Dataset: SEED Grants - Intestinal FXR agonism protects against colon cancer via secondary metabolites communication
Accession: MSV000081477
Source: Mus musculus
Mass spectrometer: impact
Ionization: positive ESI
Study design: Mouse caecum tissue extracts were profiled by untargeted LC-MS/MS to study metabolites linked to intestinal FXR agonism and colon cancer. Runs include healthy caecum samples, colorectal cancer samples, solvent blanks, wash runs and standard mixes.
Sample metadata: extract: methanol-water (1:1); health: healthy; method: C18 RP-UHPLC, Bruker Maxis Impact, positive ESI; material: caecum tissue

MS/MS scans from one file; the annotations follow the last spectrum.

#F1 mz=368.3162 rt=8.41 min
110.061:13 111.044:6[C6H7O2+] 112.074:9 122.058:5 128.071:42[C6H10NO2+] 140.071:100[C7H10NO2+] 141.074:7 154.084:6 240.269:15[C16H34N+] 290.286:16 306.314:4[C21H40N+ (loss of CH2O3)] 340.317:4 350.305:23[C22H40NO2+ (loss of H2O)] 368.316:83[C22H42NO3+ precursor]
#F2 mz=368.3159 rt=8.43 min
98.061:4[C5H8NO+] 110.059:9[C6H8NO+] 112.075:9[C6H10NO+] 122.060:8[C7H8NO+] 128.070:36[C6H10NO2+] 140.071:100[C7H10NO2+] 141.074:10 240.268:13[C16H34N+] 290.283:14[C20H36N+ (loss of C2H6O3)] 350.304:19[C22H40NO2+ (loss of H2O)] 351.307:4 368.316:63[C22H42NO3+ precursor]
#F3 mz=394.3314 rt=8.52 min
94.065:4[C6H8N+] 95.086:4[C7H11+] 110.061:5[C6H8NO+] 112.076:5[C6H10NO+] 122.061:7 128.071:49[C6H10NO2+] 140.070:96[C7H10NO2+] 141.074:7 166.087:15[C9H12NO2+] 266.283:18[C18H36N+] 330.316:4[C23H40N+ (loss of CH2O2 + H2O)] 332.330:4[C23H42N+ (loss of CH2O3)] 376.323:11 394.332:100[C24H44NO3+ precursor]
#F4 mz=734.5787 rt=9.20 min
252.265:7 264.269:28[C18H34N+] 265.252:16[C18H33O+] 272.261:14 282.279:100[C18H36NO+] 283.285:15 300.289:42[C18H38NO2+] 301.294:10 536.499:21 554.513:94[C34H68NO4+] 555.517:43 556.515:10 572.527:33 573.530:14
#F5 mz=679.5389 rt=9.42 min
142.943:5 308.296:5[C20H38NO+] 326.307:8 520.510:11[C34H66NO2+] 536.507:6 537.499:4[C33H65N2O3+] 538.521:100[C34H68NO3+] 539.521:30 540.534:7[C34H70NO3+]
#F6 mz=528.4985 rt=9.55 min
226.254:11 238.254:14 240.231:14[C15H30NO+] 252.270:59 253.273:9 256.263:24[C16H34NO+] 270.279:100[C17H36NO+] 271.286:9 284.294:9[C18H38NO+] 492.477:38[C32H62NO2+ (loss of 2 H2O)] 493.480:13 510.487:94[C32H64NO3+ (loss of H2O)] 511.490:24 526.534:8
#F7 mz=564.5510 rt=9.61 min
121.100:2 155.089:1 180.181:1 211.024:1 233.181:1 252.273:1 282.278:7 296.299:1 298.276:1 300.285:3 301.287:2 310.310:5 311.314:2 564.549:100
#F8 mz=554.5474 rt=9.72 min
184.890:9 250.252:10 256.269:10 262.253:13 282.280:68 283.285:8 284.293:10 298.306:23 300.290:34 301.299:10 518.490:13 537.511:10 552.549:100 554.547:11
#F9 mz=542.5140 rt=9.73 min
252.269:62[C17H34N+] 254.249:18[C16H32NO+] 256.263:11[C16H34NO+] 270.278:100[C17H36NO+] 271.284:20 282.279:13[C18H36NO+] 284.295:19[C18H38NO+] 300.290:17[C18H38NO2+] 312.291:17 506.492:42[C33H64NO2+ (loss of 2 H2O)] 507.497:16 524.503:100[C33H66NO3+ (loss of H2O)] 525.506:32 539.537:17
#F10 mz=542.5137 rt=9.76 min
252.267:50[C17H34N+] 253.270:14 254.248:16[C16H32NO+] 264.267:18[C18H34N+] 270.280:91 271.279:21 282.279:37[C18H36NO+] 284.296:32[C18H38NO+] 300.289:45[C18H38NO2+] 506.489:40 507.494:20 524.504:100[C33H66NO3+ (loss of H2O)] 525.506:32 539.534:26
#F11 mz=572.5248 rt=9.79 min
252.268:16[C17H34N+] 264.268:54[C18H34N+] 265.253:22[C18H33O+] 270.277:9 272.257:7[C16H34NO2+] 282.279:100[C18H36NO+] 283.283:23 284.287:4 300.290:41[C18H38NO2+] 301.294:11 536.506:16 537.510:7 554.517:45 555.518:15
#F12 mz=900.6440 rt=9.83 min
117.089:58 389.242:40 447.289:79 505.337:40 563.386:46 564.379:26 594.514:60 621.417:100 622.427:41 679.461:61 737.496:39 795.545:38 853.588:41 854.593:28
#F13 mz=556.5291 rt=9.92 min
240.269:18[C16H34N+] 252.269:64[C17H34N+] 266.284:18[C18H36N+] 268.264:27[C17H34NO+] 270.280:93[C17H36NO+] 271.283:23 284.296:14 288.287:9 312.291:16[C19H38NO2+] 520.508:40[C34H66NO2+ (loss of 2 H2O)] 521.515:20 538.518:100[C34H68NO3+ (loss of H2O)] 539.524:57 556.528:7[C34H70NO4+ precursor]
#F14 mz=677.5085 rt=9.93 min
128.031:3[C3H7NNaO3+] 348.252:3[C21H34NO3+] 349.253:1 417.273:2[C22H38N2NaO4+] 435.284:14[C22H40N2NaO5+] 436.290:2 572.465:1 590.475:13 591.479:4 592.489:1[C34H67NNaO5+ (loss of C3H3NO2)] 615.518:1 659.497:3[C37H68N2NaO6+ (loss of H2O)] 660.496:2 677.507:100[C37H70N2NaO7+ precursor]
#F15 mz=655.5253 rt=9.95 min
106.050:19[C3H8NO3+] 145.060:70[C5H9N2O3+] 163.072:20[C5H11N2O4+] 233.227:31[C17H29+] 251.236:65[C17H31O+] 252.240:10 280.264:100[C18H34NO+] 281.266:17 298.274:12[C18H36NO2+] 308.259:96[C19H34NO2+] 309.259:14[C23H33+] 326.269:33[C19H36NO3+] 395.289:53[C22H39N2O4+] 413.301:26[C22H41N2O5+]
#F16 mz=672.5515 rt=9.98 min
106.049:16[C3H8NO3+] 135.115:11 145.059:37 163.071:11[C5H11N2O4+] 233.229:12 251.236:38[C17H31O+] 252.240:9 280.264:60[C18H34NO+] 281.268:20 308.259:100[C19H34NO2+] 309.262:17 326.267:25[C19H36NO3+] 395.290:44 413.303:38
#F17 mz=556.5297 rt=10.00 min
240.269:11[C16H34N+] 252.269:37[C17H34N+] 254.281:8 266.283:45[C18H36N+] 268.263:12[C17H34NO+] 270.280:52[C17H36NO+] 271.282:16 284.295:69[C18H38NO+] 285.300:10 326.308:9 520.509:46[C34H66NO2+ (loss of 2 H2O)] 521.515:15 538.518:100[C34H68NO3+ (loss of H2O)] 539.523:37
#F18 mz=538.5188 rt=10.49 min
252.269:13[C17H34N+] 264.268:100[C18H34N+] 265.272:16 282.278:16[C18H36NO+] 283.282:5
#F19 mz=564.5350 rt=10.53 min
82.067:6 97.104:8 226.885:6 252.268:7[C17H34N+] 262.260:7 264.268:100[C18H34N+] 265.270:11 282.279:31[C18H36NO+] 310.305:8 424.367:5 503.361:7 506.554:6 546.521:9 562.397:9
#F20 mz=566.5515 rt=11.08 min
252.268:9[C17H34N+] 264.269:100[C18H34N+] 265.272:17 282.279:16[C18H36NO+]

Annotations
F1 (368.3162): Ion formula C22H42NO3+; adduct and structure open. Estimated probability 0.94.
F2 (368.3159): Ion formula C22H42NO3+; adduct and structure open.
F3 (394.3314): Ion formula C24H44NO3+; adduct and structure open. Estimated probability 0.96.
F4 (734.5787): Likely formula C40H79NO10 ([M+H]+, ion C40H80NO10+). Likely class: Sphingolipids. Estimated probability 0.95.
F5 (679.5389): Lipid PE-Cer 34:0;O3 (C36H75N2O7P, [M+H]+); chains and positions are not fixed.
F6 (528.4985): Likely formula C32H65NO4 ([M+H]+, ion C32H66NO4+).
F7 (564.5510): Unknown.
F8 (554.5474): Unknown.
F9 (542.5140): Likely formula C33H67NO4 ([M+H]+, ion C33H68NO4+). Likely class: Sphingolipids.
F10 (542.5137): Likely formula C33H67NO4 ([M+H]+, ion C33H68NO4+).
F11 (572.5248): Likely formula C34H69NO5 ([M+H]+, ion C34H70NO5+). Estimated probability 0.99.
F12 (900.6440): No confident match or formula.
F13 (556.5291): Likely formula C34H69NO4 ([M+H]+, ion C34H70NO4+). Likely class: Sphingolipids.
F14 (677.5085): Likely formula C37H70N2O7 ([M+Na]+, ion C37H70N2NaO7+).
Structure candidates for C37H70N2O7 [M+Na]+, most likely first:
  CC(C)CCCCCCCCCCCC(=O)OC(CCCCCCCCCCCC(C)C)CC(=O)NCC(=O)NC(CO)C(=O)O 0.48
  NAGlySer 15:0/17:0, CCCCCCCCCCCCCCC(=O)OC(CCCCCCCC)CCCCCCCC(=O)NCC(=O)NC(CO)C(=O)O 0.07
  CCCC(C)CCCCCCCCCC(CC(=O)NCC(=O)NC(CO)C(=O)O)OC(=O)CCCCCCCCCCCC(C)C 0.05
  none of these 0.40
F15 (655.5253): Likely formula C37H70N2O7 ([M+H]+, ion C37H71N2O7+).
Structure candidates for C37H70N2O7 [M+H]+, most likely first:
  CC(C)CCCCCCCCCCCC(=O)OC(CCCCCCCCCCCC(C)C)CC(=O)NCC(=O)NC(CO)C(=O)O 0.49
  NAGlySer 15:0/17:0, CCCCCCCCCCCCCCC(=O)OC(CCCCCCCC)CCCCCCCC(=O)NCC(=O)NC(CO)C(=O)O 0.05
  none of these 0.46
F16 (672.5515): Likely formula C37H70N2O7 ([M+NH4]+, ion C37H74N3O7+). Likely class: Carboxylic acids and derivatives. Estimated probability 0.98.
Structure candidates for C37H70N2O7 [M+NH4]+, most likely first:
  CC(C)CCCCCCCCCCCC(=O)OC(CCCCCCCCCCCC(C)C)CC(=O)NCC(=O)NC(CO)C(=O)O 0.46
  NAGlySer 15:0/17:0, CCCCCCCCCCCCCCC(=O)OC(CCCCCCCC)CCCCCCCC(=O)NCC(=O)NC(CO)C(=O)O 0.08
  none of these 0.46
F17 (556.5297): Likely formula C34H69NO4 ([M+H]+, ion C34H70NO4+). Likely class: Sphingolipids. Estimated probability 0.96.
F18 (538.5188): Level 3: Cer 18:1;O2/16:0 | C34H67NO3 | [M+H]+. Double-bond positions are not determined.
F19 (564.5350): ceramide; Cer 18:1;O2/18:1; C36H69NO3; [M+H]+.
F20 (566.5515): Level 3: Cer 18:1;O2/18:0 | C36H71NO3 | [M+H]+.
